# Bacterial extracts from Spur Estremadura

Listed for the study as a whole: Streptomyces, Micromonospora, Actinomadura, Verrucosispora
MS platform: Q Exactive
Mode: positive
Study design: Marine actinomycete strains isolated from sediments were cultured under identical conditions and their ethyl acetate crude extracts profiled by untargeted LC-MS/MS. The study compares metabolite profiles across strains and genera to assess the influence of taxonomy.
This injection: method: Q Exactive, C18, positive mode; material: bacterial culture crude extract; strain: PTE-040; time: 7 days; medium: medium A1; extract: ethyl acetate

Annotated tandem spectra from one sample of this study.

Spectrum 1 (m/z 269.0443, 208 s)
81.034:23 86.061:115[C4H8NO+] 88.022:31 90.977:36 102.038:83[C4H8NS+] 103.021:33 107.994:320[C2H6NS2+] 116.017:230[C4H6NOS+] 118.032:827[C4H8NOS+] 120.048:219[C4H10NOS+] 128.107:120[C7H14NO+] 150.004:999[C4H8NOS2+] 176.074:26 210.007:127[C6H12NOS3+ loss of C2H5NO] 227.034:252[C6H15N2OS3+ loss of C2H2O] 228.063:267 228.142:26 251.118:50 269.044:426[C8H17N2O2S3+ precursor]
-> Likely formula C8H16N2O2S3 ([M+H]+, ion C8H17N2O2S3+). Likely class: Carboxylic acids and derivatives.
Structure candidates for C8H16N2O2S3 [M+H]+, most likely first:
N-[2-(2-acetamidoethyltrisulfanyl)ethyl]acetamide, CC(=O)NCCSSSCCNC(C)=O: 48%
none of these: 52%

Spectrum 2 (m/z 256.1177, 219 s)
81.034:26 83.050:180[C5H7O+] 95.050:176[C6H7O+] 109.029:579[C6H5O2+] 111.044:999[C6H7O2+] 161.060:22 191.070:318[C11H11O3+ loss of CH7NO2] 221.081:65[C12H13O4+ loss of H2O + NH3]
-> Composition C12H18NO5+; not identified further.

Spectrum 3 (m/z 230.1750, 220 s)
95.049:21 110.060:41 111.044:25 113.060:23 118.086:37 121.029:22 121.101:150[C9H13+] 123.117:33 139.112:31 152.053:350 167.107:999[C10H15O2+ loss of C2H9NO] 185.117:30 212.109:49
-> Likely formula C12H20O3 ([M+NH4]+, ion C12H24NO3+).

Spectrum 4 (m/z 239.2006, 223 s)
81.071:193[C6H9+] 87.044:234[C4H7O2+] 88.048:127 90.977:173 93.070:82[C7H9+] 95.086:278[C7H11+] 105.070:184[C8H9+] 107.086:241[C8H11+] 109.102:321[C8H13+] 119.086:236[C9H11+] 121.065:532[C8H9O+] 121.101:119[C9H13+] 123.117:204[C9H15+] 130.065:403 133.101:146 135.117:82[C10H15+] 138.091:579 147.117:429 161.132:144[C12H17+ loss of C3H10O2] 163.148:486[C12H19+ loss of C3H8O2] 177.164:108[C13H21+ loss of C2H6O2] 193.134:210 194.118:649 198.053:488 198.132:107 203.179:999[C15H23+ loss of 2 H2O] 221.129:370 221.190:465[C15H25O+ loss of H2O]
-> Composition C15H27O2+; not identified further.
Structure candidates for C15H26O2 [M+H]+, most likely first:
1beta,6alpha-dihydroxy-4(14)-eudesmene, C=C1CCC(O)C2(C)CCC(C(C)C)C(O)C12: 10%
Culmorin, CC1(C)CCCC2(C)C3C(O)CC2(C)C(O)C31: 5%
CC1(O)CC=C2C(C)(CCC(O)C2(C)C)CC1: 5%
none of these: 80%

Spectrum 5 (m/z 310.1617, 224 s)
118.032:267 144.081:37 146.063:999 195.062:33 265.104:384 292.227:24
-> Not annotated.
